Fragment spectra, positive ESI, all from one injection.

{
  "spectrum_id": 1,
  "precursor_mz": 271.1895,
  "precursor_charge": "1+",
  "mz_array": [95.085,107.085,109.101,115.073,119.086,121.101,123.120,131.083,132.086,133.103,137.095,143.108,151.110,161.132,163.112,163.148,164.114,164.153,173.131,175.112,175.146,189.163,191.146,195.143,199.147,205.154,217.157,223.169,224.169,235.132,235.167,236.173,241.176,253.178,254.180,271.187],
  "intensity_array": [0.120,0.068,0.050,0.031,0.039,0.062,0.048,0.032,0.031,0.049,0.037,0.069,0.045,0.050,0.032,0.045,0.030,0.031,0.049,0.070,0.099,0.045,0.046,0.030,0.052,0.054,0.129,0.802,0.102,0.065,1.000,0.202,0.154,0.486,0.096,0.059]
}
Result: C15H27O4+; most likely C15H26O4 as [M+H]+. No structure assigned. tR 150 s.
Assigned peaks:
- 271.187 C15H27O4+ (precursor)
- 253.178 C15H25O3+ (loss of H2O)
- 235.167 C15H23O2+ (loss of 2 H2O)
- 223.169 C14H23O2+ (loss of CH4O2)
- 217.157 C15H21O+ (loss of 3 H2O)
- 199.147 C15H19+ (loss of H8O4)
- 189.163 C14H21+ (loss of CH6O4)
- 173.131 C13H17+ (loss of C2H10O4)
- 163.148 C12H19+ (loss of C3H8O4)
- 161.132 C12H17+ (loss of C3H10O4)
- 121.101 C9H13+ (loss of C6H14O4)
- 109.101 C8H13+ (loss of C7H14O4)
- 107.085 C8H11+ (loss of C7H16O4)
- 95.085 C7H11+ (loss of C8H16O4)

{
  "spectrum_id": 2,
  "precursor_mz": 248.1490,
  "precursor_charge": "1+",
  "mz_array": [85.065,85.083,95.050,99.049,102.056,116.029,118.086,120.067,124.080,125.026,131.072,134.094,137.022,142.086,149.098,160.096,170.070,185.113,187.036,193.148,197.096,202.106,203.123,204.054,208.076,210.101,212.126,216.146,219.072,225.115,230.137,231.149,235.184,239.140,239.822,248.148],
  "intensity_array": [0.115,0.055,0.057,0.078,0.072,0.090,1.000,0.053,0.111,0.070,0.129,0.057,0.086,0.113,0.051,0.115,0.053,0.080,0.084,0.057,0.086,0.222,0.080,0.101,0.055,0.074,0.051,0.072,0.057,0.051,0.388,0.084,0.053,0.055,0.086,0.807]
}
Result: Composition C11H22NO5+; not identified further. tR 150 s.
Structure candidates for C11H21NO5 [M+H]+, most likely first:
- 0.19 2-[[(5R)-5,6-dihydroxyhexanoyl]amino]-3-methylbutanoic acid, CC(C)C(NC(=O)CCCC(O)CO)C(=O)O
- 0.12 CC(C)(CO)C(O)C(=O)NCCC(=O)CCO
- 0.10 CCOC(=O)CCNC(=O)C(O)C(C)(C)CO
- 0.59 none of these
Assigned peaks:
- 248.148 C11H22NO5+ (precursor)
- 230.137 C11H20NO4+ (loss of H2O)
- 202.106 C9H16NO4+ (loss of C2H6O)
- 160.096 C7H14NO3+ (loss of C4H8O2)
- 142.086 C7H12NO2+ (loss of C4H10O3)
- 131.072 C9H9N+•
- 118.086 C5H12NO2+ (loss of C6H10O3)
- 85.065 C5H9O+ (loss of C6H13NO4)

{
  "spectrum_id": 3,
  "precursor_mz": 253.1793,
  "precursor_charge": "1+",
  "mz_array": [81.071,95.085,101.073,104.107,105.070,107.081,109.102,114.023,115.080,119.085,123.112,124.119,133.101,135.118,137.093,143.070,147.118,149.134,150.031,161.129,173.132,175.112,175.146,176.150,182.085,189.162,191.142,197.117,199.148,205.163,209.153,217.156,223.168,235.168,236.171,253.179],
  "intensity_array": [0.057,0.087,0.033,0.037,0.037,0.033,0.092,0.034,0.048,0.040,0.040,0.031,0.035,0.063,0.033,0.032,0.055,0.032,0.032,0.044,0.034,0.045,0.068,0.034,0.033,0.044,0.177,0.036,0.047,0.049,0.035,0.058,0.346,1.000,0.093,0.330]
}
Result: Composition C15H25O3+; not identified further. tR 151 s.
Assigned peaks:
- 253.179 C15H25O3+ (precursor)
- 235.168 C15H23O2+ (loss of H2O)
- 223.168 C14H23O2+ (loss of CH2O)
- 199.148 C15H19+ (loss of 3 H2O)
- 191.142 C13H19O+ (loss of C2H6O2)
- 189.162 C14H21+ (loss of CH2O2 + H2O)
- 175.112 C12H15O+ (loss of C3H10O2)
- 119.085 C9H11+ (loss of C6H14O3)
- 95.085 C7H11+ (loss of C8H14O3)

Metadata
Organism or sample type: Mus musculus
MS platform: Bruker impact HD (Q-TOF)
Preparation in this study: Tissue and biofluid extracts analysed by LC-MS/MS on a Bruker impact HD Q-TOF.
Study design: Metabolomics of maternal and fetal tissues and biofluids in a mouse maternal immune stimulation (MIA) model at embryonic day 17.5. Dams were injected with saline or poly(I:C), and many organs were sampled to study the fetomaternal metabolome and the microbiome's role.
Time: embryonic day 17.5
Project: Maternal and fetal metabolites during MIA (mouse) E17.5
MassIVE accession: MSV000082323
